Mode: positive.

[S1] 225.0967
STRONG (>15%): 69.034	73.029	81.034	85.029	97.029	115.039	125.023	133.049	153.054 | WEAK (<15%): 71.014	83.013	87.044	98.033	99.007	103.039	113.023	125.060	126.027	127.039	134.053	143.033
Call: Ion C8H17O7+, likely [M+H]+ of C8H16O7; structure open. Class: Organooxygen compounds. Elutes at 0.4 min.
Assigned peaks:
- 153.054: C8H9O3+ loss of H8O4
- 133.049: C5H9O4+ loss of C3H8O3
- 125.060: C7H9O2+ loss of CH8O5
- 125.023: C6H5O3+ loss of C2H12O4
- 115.039: C5H7O3+ loss of C3H10O4
- 113.023: C5H5O3+ loss of C3H12O4
- 103.039: C4H7O3+ loss of C4H10O4
- 97.029: C5H5O2+ loss of C3H12O5
- 87.044: C4H7O2+ loss of C4H10O5
- 85.029: C4H5O2+ loss of C4H12O5
- 81.034: C5H5O+ loss of C3H12O6
- 73.029: C3H5O2+ loss of C5H12O5
- 71.014: C3H3O2+ loss of C5H14O5
- 69.034: C4H5O+ loss of C4H12O6
Structure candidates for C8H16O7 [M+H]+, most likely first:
- 0.14 ethyl (2R,3S,4R,5R)-2,3,4,5,6-pentahydroxyhexanoate, CCOC(=O)C(O)C(O)C(O)C(O)CO (in silico)
- 0.03 3-ethylperoxy-2,4,5,6-tetrahydroxyhexanal, CCOOC(C(O)C=O)C(O)C(O)CO
- 0.03 CCOCC(O)C(O)C(O)C(O)C(=O)O (in silico)
- 0.80 not listed

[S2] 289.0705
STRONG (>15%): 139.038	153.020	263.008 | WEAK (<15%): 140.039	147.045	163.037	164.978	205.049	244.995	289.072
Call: Composition C15H13O6+; not identified further. Class: Flavonoids. Elutes at 3.2 min.
Assigned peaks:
- 289.072: C15H13O6+ precursor
- 205.049: C11H9O4+ loss of C4H4O2
- 147.045: C9H7O2+ loss of C6H6O4
- 139.038: C7H7O3+ loss of C8H6O3
Structure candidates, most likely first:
- 0.30 Epigallocatechin, Oc1cc(O)c2c(c1)OC(c1cc(O)c(O)c(O)c1)C(O)C2 as [M+H-H2O]+
- 0.05 O=C1C=CC(C2Oc3cc(O)cc(O)c3CC2O)=CC1=O as [M+H]+
- 0.65 not listed

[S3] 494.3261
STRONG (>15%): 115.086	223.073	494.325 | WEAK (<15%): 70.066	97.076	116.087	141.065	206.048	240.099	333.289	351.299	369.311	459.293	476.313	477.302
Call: Ion C23H48N3O6S+, likely [M+H]+ of C23H47N3O6S; structure open. Class: Carboxylic acids and derivatives. Elutes at 6.1 min.
Assigned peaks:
- 494.325: C23H48N3O6S+ precursor
- 369.311: C21H41N2O3+ loss of C2H7NO3S
- 351.299: C21H39N2O2+ loss of C2H9NO4S
- 333.289: C21H37N2O+ loss of C2H11NO5S
- 223.073: C7H15N2O4S+
- 206.048: C7H12NO4S+
- 141.065: C6H9N2O2+
- 115.086: C5H11N2O+
- 97.076: C5H9N2+
Structure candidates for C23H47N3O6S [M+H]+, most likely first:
- 0.21 CCCCCCCCCCCCCC(O)CC(=O)NC(CCCN)C(=O)NCCS(=O)(=O)O (in silico)
- 0.79 not listed

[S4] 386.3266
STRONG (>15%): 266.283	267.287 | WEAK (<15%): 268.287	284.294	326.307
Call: Composition C22H44NO4+; not identified further. Elutes at 7.6 min.
Assigned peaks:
- 326.307: C20H40NO2+ loss of C2H4O2
- 284.294: C18H38NO+ loss of C4H6O3
- 266.283: C18H36N+ loss of C4H8O4

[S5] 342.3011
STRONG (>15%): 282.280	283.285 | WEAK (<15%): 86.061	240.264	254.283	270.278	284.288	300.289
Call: Composition C20H40NO3+; not identified further. Elutes at 8.2 min.
Assigned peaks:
- 282.280: C18H36NO+ loss of C2H4O2
- 270.278: C17H36NO+ loss of C3H4O2
- 254.283: C17H36N+ loss of C3H4O3
- 86.061: C4H8NO+
Structure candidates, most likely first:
- 0.16 CCCCCCCCCCCCCCCC(=O)C(CO)NC(C)=O as [M+H]+ (in silico)
- 0.04 [(2S,3S,4R)-2-amino-3,4-dihydroxyoctadecyl] acetate, CCCCCCCCCCCCCCC(O)C(O)C(N)COC(C)=O as [M+H-H2O]+
- 0.80 not listed

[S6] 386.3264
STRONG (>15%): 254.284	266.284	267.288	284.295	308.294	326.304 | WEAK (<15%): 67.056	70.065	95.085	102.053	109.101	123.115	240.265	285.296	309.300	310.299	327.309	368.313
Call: Composition C22H44NO4+; not identified further. Class: Carboxylic acids and derivatives. Elutes at 8.4 min.
Assigned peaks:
- 326.304: C20H40NO2+ loss of C2H4O2
- 308.294: C20H38NO+ loss of C2H6O3
- 284.295: C18H38NO+ loss of C4H6O3
- 266.284: C18H36N+ loss of C4H8O4
- 254.284: C17H36N+ loss of C5H8O4
- 109.101: C8H13+
- 95.085: C7H11+

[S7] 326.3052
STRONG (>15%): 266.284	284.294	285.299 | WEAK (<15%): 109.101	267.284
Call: Composition C20H40NO2+; not identified further. Elutes at 8.8 min.
Assigned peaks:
- 284.294: C18H38NO+ loss of C2H2O
- 266.284: C18H36N+ loss of C2H4O2
- 109.101: C8H13+

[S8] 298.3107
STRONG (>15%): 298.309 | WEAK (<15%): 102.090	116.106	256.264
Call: Ion C19H40NO+, likely [M+H]+ of C19H39NO; structure open. Elutes at 9.3 min.
Assigned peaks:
- 298.309: C19H40NO+ precursor
- 256.264: C16H34NO+ loss of C3H6
- 116.106: C6H14NO+ loss of C13H26

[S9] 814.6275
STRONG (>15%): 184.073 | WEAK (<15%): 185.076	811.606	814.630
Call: Ion C46H89NO8P+, likely [M+H]+ of C46H88NO8P; structure open. Class: Glycerophospholipids. Elutes at 10.3 min.
Assigned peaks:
- 814.630: C46H89NO8P+ precursor
- 184.073: C5H15NO4P+

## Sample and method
Source given for the study: food metagenome
Acquired on: maXis
Sample: setting: solid material, frozen; method: C18 reverse phase UHPLC, ESI positive, Bruker maXis impact HD; extract: ethanol-water (19:1); food category: food_source_fungi; material: Yeast
Title: GFOP - Food - Beverage - Data set 1
Tags: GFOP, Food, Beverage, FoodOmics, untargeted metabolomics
